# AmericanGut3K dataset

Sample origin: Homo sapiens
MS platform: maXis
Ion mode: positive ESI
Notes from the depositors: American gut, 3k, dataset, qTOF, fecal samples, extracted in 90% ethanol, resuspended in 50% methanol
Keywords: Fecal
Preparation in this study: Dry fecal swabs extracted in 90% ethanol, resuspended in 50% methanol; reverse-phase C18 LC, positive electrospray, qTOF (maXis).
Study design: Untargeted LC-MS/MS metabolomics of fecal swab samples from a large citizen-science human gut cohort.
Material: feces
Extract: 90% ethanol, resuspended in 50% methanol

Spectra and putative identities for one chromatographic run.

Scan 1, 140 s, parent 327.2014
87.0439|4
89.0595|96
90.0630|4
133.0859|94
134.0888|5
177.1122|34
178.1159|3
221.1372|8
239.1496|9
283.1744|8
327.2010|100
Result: The ion is C14H31O8+.
Peak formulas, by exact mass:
- 327.2010 C14H31O8+ precursor
- 283.1744 C12H27O7+
- 239.1496 C10H23O6+
- 221.1372 C10H21O5+
- 177.1122 C8H17O4+
- 89.0595 C4H9O2+
- 87.0439 C4H7O2+

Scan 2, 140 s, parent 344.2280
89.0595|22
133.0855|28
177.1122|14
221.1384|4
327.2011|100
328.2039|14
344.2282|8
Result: C14H30O8, seen as [M+NH4]+; assigned to heptaethylene glycol, OCCOCCOCCOCCOCCOCCOCCO. Class: Organooxygen compounds.
Peak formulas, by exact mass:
- 344.2282 C14H34NO8+ precursor
- 327.2011 C14H31O8+
- 177.1122 C8H17O4+
- 89.0595 C4H9O2+
Candidates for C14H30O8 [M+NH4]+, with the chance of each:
- heptaethylene glycol, OCCOCCOCCOCCOCCOCCOCCO 0.97
- none of these 0.03

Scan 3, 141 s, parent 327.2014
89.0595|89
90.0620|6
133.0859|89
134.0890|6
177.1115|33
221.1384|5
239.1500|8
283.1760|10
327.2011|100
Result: The ion is C14H31O8+. Class: Organooxygen compounds.
Peak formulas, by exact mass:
- 327.2011 C14H31O8+ precursor
- 283.1760 C12H27O7+
- 221.1384 C10H21O5+
- 177.1115 C8H17O4+
- 89.0595 C4H9O2+

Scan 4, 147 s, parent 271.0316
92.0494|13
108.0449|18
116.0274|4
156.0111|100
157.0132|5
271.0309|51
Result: C9H10N4O2S2, seen as [M+H]+; assigned to sulfamethizole, Cc1nnc(NS(=O)(=O)c2ccc(N)cc2)s1. Class: Benzene and substituted derivatives.
Peak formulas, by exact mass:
- 271.0309 C9H11N4O2S2+ precursor
- 156.0111 C6H6NO2S+
- 108.0449 C6H6NO+
- 92.0494 C6H6N+
Candidates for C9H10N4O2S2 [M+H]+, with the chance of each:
- sulfamethizole, Cc1nnc(NS(=O)(=O)c2ccc(N)cc2)s1 0.94
- none of these 0.06

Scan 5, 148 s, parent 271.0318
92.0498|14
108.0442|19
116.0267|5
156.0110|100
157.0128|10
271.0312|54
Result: Putatively sulfamethizole (C9H10N4O2S2, [M+H]+): Cc1nnc(NS(=O)(=O)c2ccc(N)cc2)s1. (Benzenoids > Benzene and substituted derivatives).
Peak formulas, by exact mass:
- 271.0312 C9H11N4O2S2+ precursor
- 156.0110 C6H6NO2S+
- 116.0267 C3H6N3S+
- 108.0442 C6H6NO+
- 92.0498 C6H6N+

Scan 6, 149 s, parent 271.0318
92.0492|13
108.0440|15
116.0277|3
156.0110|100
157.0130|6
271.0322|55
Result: Putatively sulfamethizole (C9H10N4O2S2, [M+H]+): Cc1nnc(NS(=O)(=O)c2ccc(N)cc2)s1.
Peak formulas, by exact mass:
- 271.0322 C9H11N4O2S2+ precursor
- 156.0110 C6H6NO2S+
- 116.0277 C3H6N3S+
- 108.0440 C6H6NO+
- 92.0492 C6H6N+

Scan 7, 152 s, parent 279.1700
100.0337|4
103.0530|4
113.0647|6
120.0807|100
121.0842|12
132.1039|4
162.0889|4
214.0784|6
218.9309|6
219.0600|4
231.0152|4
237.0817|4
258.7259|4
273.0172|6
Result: Ion C15H23N2O3+, likely [M+H]+ of C15H22N2O3; structure open.
Peak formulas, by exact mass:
- 120.0807 C8H10N+
Candidates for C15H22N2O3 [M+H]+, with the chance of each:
- H-Phe-Leu-OH, CC(C)CC(NC(=O)C(N)Cc1ccccc1)C(=O)O 0.10
- Phenylalanylisoleucine, CCC(C)C(NC(=O)C(N)Cc1ccccc1)C(=O)O 0.04
- none of these 0.86

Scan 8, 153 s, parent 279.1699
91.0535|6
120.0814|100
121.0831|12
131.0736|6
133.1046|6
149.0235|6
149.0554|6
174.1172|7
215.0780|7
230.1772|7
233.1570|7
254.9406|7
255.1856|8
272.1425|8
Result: Ion C15H23N2O3+, likely [M+H]+ of C15H22N2O3; structure open. Class: Carboxylic acids and derivatives.
Peak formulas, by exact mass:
- 149.0235 C8H5O3+
- 120.0814 C8H10N+
- 91.0535 C7H7+

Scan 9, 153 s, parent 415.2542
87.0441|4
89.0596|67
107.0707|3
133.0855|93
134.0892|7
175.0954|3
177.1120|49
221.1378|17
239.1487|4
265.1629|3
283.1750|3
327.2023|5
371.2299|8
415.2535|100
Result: Level 2: Nonaethylene glycol | C18H38O10 | [M+H]+ | OCCOCCOCCOCCOCCOCCOCCOCCOCCO.
Peak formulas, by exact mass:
- 415.2535 C18H39O10+ precursor
- 327.2023 C14H31O8+
- 283.1750 C12H27O7+
- 265.1629 C12H25O6+
- 239.1487 C10H23O6+
- 221.1378 C10H21O5+
- 177.1120 C8H17O4+
- 175.0954 C8H15O4+
- 107.0707 C4H11O3+
- 89.0596 C4H9O2+
- 87.0441 C4H7O2+

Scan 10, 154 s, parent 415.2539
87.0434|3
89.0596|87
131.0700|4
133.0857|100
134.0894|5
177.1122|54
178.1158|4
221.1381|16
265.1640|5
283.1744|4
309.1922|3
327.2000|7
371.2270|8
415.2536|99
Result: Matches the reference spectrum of Nonaethylene glycol. Formula C18H38O10, ion [M+H]+, structure C(O)COCCOCCOCCOCCOCCOCCOCCOCCO. (Organic oxygen compounds / Organooxygen compounds).
Peak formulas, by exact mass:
- 415.2536 C18H39O10+ precursor
- 371.2270 C16H35O9+
- 327.2000 C14H31O8+
- 283.1744 C12H27O7+
- 265.1640 C12H25O6+
- 221.1381 C10H21O5+
- 177.1122 C8H17O4+
- 131.0700 C6H11O3+
- 89.0596 C4H9O2+
- 87.0434 C4H7O2+

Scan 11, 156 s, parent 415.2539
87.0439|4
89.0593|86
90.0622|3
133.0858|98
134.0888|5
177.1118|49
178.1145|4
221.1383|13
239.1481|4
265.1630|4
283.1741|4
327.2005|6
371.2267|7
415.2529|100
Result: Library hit: Nonaethylene glycol; C18H38O10; [M+H]+; OCCOCCOCCOCCOCCOCCOCCOCCOCCO.
Peak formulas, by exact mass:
- 415.2529 C18H39O10+ precursor
- 371.2267 C16H35O9+
- 327.2005 C14H31O8+
- 283.1741 C12H27O7+
- 265.1630 C12H25O6+
- 239.1481 C10H23O6+
- 221.1383 C10H21O5+
- 177.1118 C8H17O4+
- 89.0593 C4H9O2+
- 87.0439 C4H7O2+

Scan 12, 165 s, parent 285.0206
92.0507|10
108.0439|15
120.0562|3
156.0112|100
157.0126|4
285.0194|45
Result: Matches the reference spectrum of Sulfachloropyridazine. Formula C10H9ClN4O2S, ion [M+H]+, structure Nc1ccc(S(=O)(=O)Nc2ccc(Cl)nn2)cc1. The isomer Sulfaclozine (Nc1ccc(S(=O)(=O)Nc2cncc(Cl)n2)cc1) fits about as well. Compound class: Benzenoids > Benzene and substituted derivatives.
Peak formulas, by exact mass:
- 285.0194 C10H10ClN4O2S+ precursor
- 156.0112 C6H6NO2S+
- 108.0439 C6H6NO+

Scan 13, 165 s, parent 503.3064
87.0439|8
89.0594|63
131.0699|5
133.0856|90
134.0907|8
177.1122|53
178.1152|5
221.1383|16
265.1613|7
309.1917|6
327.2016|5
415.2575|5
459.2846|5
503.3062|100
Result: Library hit: undecaethylene glycol; C22H46O12; [M+H]+; OCCOCCOCCOCCOCCOCCOCCOCCOCCOCCOCCO. Belongs to Organooxygen compounds.
Peak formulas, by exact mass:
- 503.3062 C22H47O12+ precursor
- 327.2016 C14H31O8+
- 221.1383 C10H21O5+
- 177.1122 C8H17O4+
- 131.0699 C6H11O3+
- 89.0594 C4H9O2+
- 87.0439 C4H7O2+

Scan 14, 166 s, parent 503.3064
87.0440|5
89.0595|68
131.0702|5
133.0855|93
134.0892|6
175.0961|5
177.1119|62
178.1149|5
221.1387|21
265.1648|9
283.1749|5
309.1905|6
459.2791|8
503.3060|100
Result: C22H46O12, seen as [M+H]+. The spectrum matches undecaethylene glycol, OCCOCCOCCOCCOCCOCCOCCOCCOCCOCCOCCO (MSI level 2).
Peak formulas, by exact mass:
- 503.3060 C22H47O12+ precursor
- 283.1749 C12H27O7+
- 265.1648 C12H25O6+
- 221.1387 C10H21O5+
- 177.1119 C8H17O4+
- 175.0961 C8H15O4+
- 131.0702 C6H11O3+
- 89.0595 C4H9O2+
- 87.0440 C4H7O2+

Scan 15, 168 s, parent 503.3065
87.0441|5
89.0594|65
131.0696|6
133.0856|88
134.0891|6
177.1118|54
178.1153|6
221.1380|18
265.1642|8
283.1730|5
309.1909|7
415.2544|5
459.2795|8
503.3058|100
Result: [M+H]+ of undecaethylene glycol (C22H46O12); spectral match. OCCOCCOCCOCCOCCOCCOCCOCCOCCOCCOCCO.
Peak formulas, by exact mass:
- 503.3058 C22H47O12+ precursor
- 283.1730 C12H27O7+
- 265.1642 C12H25O6+
- 221.1380 C10H21O5+
- 177.1118 C8H17O4+
- 131.0696 C6H11O3+
- 89.0594 C4H9O2+
- 87.0441 C4H7O2+

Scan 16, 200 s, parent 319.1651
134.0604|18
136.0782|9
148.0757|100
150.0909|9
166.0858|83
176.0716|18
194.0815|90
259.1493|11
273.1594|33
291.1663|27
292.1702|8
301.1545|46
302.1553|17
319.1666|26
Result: Ion C17H23N2O4+, likely [M+H]+ of C17H22N2O4; structure open.
Peak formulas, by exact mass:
- 319.1666 C17H23N2O4+ precursor
- 301.1545 C17H21N2O3+
- 273.1594 C16H21N2O2+
- 194.0815 C10H12NO3+
- 166.0858 C9H12NO2+
- 150.0909 C9H12NO+
- 148.0757 C9H10NO+
- 134.0604 C8H8NO+

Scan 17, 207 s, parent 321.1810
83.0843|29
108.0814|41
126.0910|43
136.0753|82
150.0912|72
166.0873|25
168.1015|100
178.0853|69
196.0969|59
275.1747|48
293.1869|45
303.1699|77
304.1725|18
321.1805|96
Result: Ion C17H25N2O4+, likely [M+H]+ of C17H24N2O4; structure open.
Peak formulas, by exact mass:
- 321.1805 C17H25N2O4+ precursor
- 303.1699 C17H23N2O3+
- 293.1869 C16H25N2O3+
- 275.1747 C16H23N2O2+
- 196.0969 C10H14NO3+
- 178.0853 C10H12NO2+
- 168.1015 C9H14NO2+
- 150.0912 C9H12NO+
- 136.0753 C8H10NO+
- 126.0910 C7H12NO+
- 108.0814 C7H10N+
- 83.0843 C6H11+

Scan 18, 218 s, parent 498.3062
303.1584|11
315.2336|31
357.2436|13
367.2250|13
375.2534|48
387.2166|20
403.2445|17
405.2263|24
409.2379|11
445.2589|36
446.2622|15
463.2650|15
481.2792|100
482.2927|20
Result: Ion C26H44NO8+, likely [M+NH4]+ of C26H40O8; structure open.
Peak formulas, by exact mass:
- 481.2792 C26H41O8+
- 445.2589 C26H37O6+
- 409.2379 C26H33O4+
- 405.2263 C23H33O6+
- 403.2445 C24H35O5+
- 387.2166 C23H31O5+
- 375.2534 C23H35O4+
- 367.2250 C24H31O3+
- 357.2436 C23H33O3+

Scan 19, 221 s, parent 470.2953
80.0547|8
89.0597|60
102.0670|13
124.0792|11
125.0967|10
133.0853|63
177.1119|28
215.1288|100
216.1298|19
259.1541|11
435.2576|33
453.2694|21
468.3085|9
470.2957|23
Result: The ion is C21H44NO10+.
Peak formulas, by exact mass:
- 470.2957 C21H44NO10+ precursor
- 453.2694 C21H41O10+
- 435.2576 C21H39O9+
- 215.1288 C14H17NO+•
- 177.1119 C8H17O4+
- 125.0967 C8H13O+
- 89.0597 C4H9O2+

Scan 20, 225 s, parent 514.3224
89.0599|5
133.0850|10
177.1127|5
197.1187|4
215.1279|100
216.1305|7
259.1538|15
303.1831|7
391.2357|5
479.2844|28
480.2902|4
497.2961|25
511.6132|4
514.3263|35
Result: Ion C23H48NO11+, likely [M+NH4]+ of C23H44O11; structure open.
Peak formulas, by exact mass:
- 514.3263 C23H48NO11+ precursor
- 497.2961 C23H45O11+
- 479.2844 C23H43O10+
- 259.1538 C13H23O5+
- 215.1279 C11H19O4+
- 177.1127 C8H17O4+
- 89.0599 C4H9O2+
Candidates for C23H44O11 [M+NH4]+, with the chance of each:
- O=C(O)CCCCCCCC(=O)OCCOCCOCCOCCOCCOCCOCCO (in silico) 0.20
- none of these 0.80

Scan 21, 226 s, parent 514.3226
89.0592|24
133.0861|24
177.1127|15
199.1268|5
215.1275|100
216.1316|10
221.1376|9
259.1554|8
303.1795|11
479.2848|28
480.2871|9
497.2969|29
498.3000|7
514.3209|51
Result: Ion C23H48NO11+, likely [M+NH4]+ of C23H44O11; structure open.
Peak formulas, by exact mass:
- 514.3209 C23H48NO11+ precursor
- 497.2969 C23H45O11+
- 479.2848 C23H43O10+
- 221.1376 C10H21O5+
- 215.1275 C11H19O4+
- 177.1127 C8H17O4+
- 89.0592 C4H9O2+
Candidates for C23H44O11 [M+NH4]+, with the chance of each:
- O=C(O)CCCCCCCC(=O)OCCOCCOCCOCCOCCOCCOCCO (in silico) 0.20
- none of these 0.80

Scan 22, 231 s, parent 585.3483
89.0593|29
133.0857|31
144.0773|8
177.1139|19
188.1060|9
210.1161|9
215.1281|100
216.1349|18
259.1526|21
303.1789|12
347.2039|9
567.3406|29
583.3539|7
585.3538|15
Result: Ion C27H53O13+, likely [M+H]+ of C27H52O13; structure open.
Peak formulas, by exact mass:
- 585.3538 C27H53O13+ precursor
- 347.2039 C17H31O7+
- 303.1789 C15H27O6+
- 259.1526 C13H23O5+
- 215.1281 C11H19O4+
- 89.0593 C4H9O2+
Candidates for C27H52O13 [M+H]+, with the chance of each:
- O=C(O)CCCCCCCC(=O)OCCOCCOCCOCCOCCOCCOCCOCCOCCO (in silico) 0.17
- O=C(CCCCCCCC(=O)OCCOCCOCCOCCOCCO)OCCOCCOCCOCCO (in silico) 0.04
- none of these 0.79

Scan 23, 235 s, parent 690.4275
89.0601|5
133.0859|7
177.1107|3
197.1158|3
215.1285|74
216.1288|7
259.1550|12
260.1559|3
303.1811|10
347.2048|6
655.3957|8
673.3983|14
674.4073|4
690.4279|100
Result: Ion C31H64NO15+, likely [M+NH4]+ of C31H60O15; structure open.
Peak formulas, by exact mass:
- 690.4279 C31H64NO15+ precursor
- 673.3983 C31H61O15+
- 347.2048 C17H31O7+
- 303.1811 C15H27O6+
- 259.1550 C13H23O5+
- 215.1285 C11H19O4+
- 197.1158 C11H17O3+
- 89.0601 C4H9O2+
Candidates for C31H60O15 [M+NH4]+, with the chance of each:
- O=C(O)CCCCCCCC(=O)OCCOCCOCCOCCOCCOCCOCCOCCOCCOCCOCCO (in silico) 0.19
- none of these 0.81

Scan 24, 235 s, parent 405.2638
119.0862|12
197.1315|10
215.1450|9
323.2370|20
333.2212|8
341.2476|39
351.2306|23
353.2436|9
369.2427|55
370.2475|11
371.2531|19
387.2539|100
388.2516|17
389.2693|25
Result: The ion is C24H37O5+. Class: Steroids and steroid derivatives.
Peak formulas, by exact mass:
- 387.2539 C24H35O4+
- 369.2427 C24H33O3+
- 351.2306 C24H31O2+
- 341.2476 C23H33O2+
- 333.2212 C24H29O+
- 323.2370 C23H31O+
- 197.1315 C15H17+
- 119.0862 C9H11+

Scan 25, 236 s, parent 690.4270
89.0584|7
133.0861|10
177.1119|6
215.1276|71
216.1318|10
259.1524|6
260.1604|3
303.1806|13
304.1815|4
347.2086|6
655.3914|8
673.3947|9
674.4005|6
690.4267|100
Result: Ion C31H64NO15+, likely [M+NH4]+ of C31H60O15; structure open.
Peak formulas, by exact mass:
- 690.4267 C31H64NO15+ precursor
- 673.3947 C31H61O15+
- 655.3914 C31H59O14+
- 303.1806 C15H27O6+
- 259.1524 C13H23O5+
- 215.1276 C11H19O4+
- 177.1119 C8H17O4+
Candidates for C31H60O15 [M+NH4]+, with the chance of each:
- O=C(O)CCCCCCCC(=O)OCCOCCOCCOCCOCCOCCOCCOCCOCCOCCOCCO (in silico) 0.19
- none of these 0.81

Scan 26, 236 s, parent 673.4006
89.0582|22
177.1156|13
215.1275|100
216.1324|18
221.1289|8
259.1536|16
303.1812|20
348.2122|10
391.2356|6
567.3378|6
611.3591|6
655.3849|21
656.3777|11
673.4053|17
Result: Ion C31H61O15+, likely [M+H]+ of C31H60O15; structure open.
Peak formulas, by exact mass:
- 673.4053 C31H61O15+ precursor
- 655.3849 C31H59O14+
- 611.3591 C29H55O13+
- 567.3378 C27H51O12+
- 303.1812 C15H27O6+
- 259.1536 C13H23O5+
- 215.1275 C11H19O4+
Candidates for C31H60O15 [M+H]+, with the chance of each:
- O=C(O)CCCCCCCC(=O)OCCOCCOCCOCCOCCOCCOCCOCCOCCOCCOCCO (in silico) 0.22
- none of these 0.78

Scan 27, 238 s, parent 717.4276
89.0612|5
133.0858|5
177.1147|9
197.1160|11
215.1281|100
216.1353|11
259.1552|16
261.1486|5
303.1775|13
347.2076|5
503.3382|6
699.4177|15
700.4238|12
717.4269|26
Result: Ion C33H65O16+, likely [M+H]+ of C33H64O16; structure open.
Peak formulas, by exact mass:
- 717.4269 C33H65O16+ precursor
- 699.4177 C33H63O15+
- 347.2076 C17H31O7+
- 261.1486 C16H21O3+
- 215.1281 C11H19O4+
- 197.1160 C11H17O3+
Candidates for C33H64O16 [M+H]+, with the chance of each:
- O=C(O)CCCCCCCC(=O)OCCOCCOCCOCCOCCOCCOCCOCCOCCOCCOCCOCCO (in silico) 0.21
- none of these 0.79

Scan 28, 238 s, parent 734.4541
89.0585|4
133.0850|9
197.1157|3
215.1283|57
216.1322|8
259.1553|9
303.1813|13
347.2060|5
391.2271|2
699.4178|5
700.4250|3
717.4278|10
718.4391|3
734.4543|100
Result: Ion C33H68NO16+, likely [M+NH4]+ of C33H64O16; structure open.
Peak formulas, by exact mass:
- 734.4543 C33H68NO16+ precursor
- 717.4278 C33H65O16+
- 699.4178 C33H63O15+
- 391.2271 C26H31O3+
- 347.2060 C17H31O7+
- 303.1813 C15H27O6+
- 259.1553 C16H21NO2+•
- 215.1283 C11H19O4+
- 197.1157 C11H17O3+
Candidates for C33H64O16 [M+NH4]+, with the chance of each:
- O=C(O)CCCCCCCC(=O)OCCOCCOCCOCCOCCOCCOCCOCCOCCOCCOCCOCCO (in silico) 0.19
- none of these 0.81

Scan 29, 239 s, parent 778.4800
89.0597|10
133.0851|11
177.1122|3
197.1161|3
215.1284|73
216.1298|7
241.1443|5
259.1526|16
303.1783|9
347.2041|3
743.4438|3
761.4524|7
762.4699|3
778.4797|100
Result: Ion C35H72NO17+, likely [M+NH4]+ of C35H68O17; structure open.
Peak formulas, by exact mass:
- 778.4797 C35H72NO17+ precursor
- 761.4524 C35H69O17+
- 303.1783 C15H27O6+
- 259.1526 C13H23O5+
- 241.1443 C13H21O4+
- 215.1284 C11H19O4+
- 197.1161 C11H17O3+
- 177.1122 C8H17O4+
- 89.0597 C4H9O2+
Candidates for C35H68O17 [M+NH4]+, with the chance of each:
- O=C(O)CCCCCCCC(=O)OCCOCCOCCOCCOCCOCCOCCOCCOCCOCCOCCOCCOCCO (in silico) 0.22
- none of these 0.78

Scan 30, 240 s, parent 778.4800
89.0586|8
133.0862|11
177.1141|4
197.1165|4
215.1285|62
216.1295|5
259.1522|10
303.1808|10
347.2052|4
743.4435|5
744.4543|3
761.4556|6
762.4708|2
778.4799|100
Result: Ion C35H72NO17+, likely [M+NH4]+ of C35H68O17; structure open.
Peak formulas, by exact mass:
- 778.4799 C35H72NO17+ precursor
- 761.4556 C35H69O17+
- 743.4435 C35H67O16+
- 347.2052 C17H31O7+
- 303.1808 C15H27O6+
- 259.1522 C13H23O5+
- 215.1285 C11H19O4+
- 197.1165 C11H17O3+
- 89.0586 C4H9O2+
Candidates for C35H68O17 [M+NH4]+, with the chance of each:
- O=C(O)CCCCCCCC(=O)OCCOCCOCCOCCOCCOCCOCCOCCOCCOCCOCCOCCOCCO (in silico) 0.22
- none of these 0.78

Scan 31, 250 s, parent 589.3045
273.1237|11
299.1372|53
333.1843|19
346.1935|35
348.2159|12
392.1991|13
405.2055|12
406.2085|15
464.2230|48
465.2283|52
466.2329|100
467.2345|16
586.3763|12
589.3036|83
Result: Ion C33H41N4O6+, likely [M+H]+ of C33H40N4O6; structure open.
Peak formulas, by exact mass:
- 589.3036 C33H41N4O6+ precursor
- 466.2329 C26H32N3O5+
- 464.2230 C31H30NO3+
- 406.2085 C21H30N2O6+•
- 405.2055 C26H29O4+
- 392.1991 C28H26NO+
- 348.2159 C20H30NO4+
- 346.1935 C24H26O2+•
- 333.1843 C23H25O2+
- 299.1372 C17H19N2O3+
- 273.1237 C15H17N2O3+
Candidates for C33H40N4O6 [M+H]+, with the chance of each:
- CC=C1C(=CC2=NC(=Cc3[nH]c(CC4NC(=O)C(CC)=C4C)c(C)c3CCC(=O)O)C(CCC(=O)O)=C2C)NC(=O)C1C (in silico) 0.12
- none of these 0.88

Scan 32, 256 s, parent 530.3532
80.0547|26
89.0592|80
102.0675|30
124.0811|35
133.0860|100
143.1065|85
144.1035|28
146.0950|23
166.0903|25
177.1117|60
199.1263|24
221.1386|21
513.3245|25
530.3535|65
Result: Ion C24H52NO11+, likely [M+NH4]+ of C24H48O11; structure open.
Peak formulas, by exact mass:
- 530.3535 C24H52NO11+ precursor
- 513.3245 C24H49O11+
- 221.1386 C10H21O5+
- 177.1117 C8H17O4+
- 143.1065 C8H15O2+
- 89.0592 C4H9O2+
Candidates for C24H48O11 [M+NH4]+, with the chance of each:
- CCCCCC(=O)OCCOCCOCCOCCOCCOCCOCCOCCOCCO 0.23
- none of these 0.77

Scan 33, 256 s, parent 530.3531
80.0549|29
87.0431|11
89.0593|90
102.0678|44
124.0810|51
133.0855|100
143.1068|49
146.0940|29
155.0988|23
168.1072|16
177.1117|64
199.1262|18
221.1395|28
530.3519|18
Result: The ion is C24H52NO11+.
Peak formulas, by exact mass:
- 530.3519 C24H52NO11+ precursor
- 221.1395 C13H19NO2+•
- 177.1117 C8H17O4+
- 143.1068 C8H15O2+
- 89.0593 C4H9O2+
- 87.0431 C4H7O2+
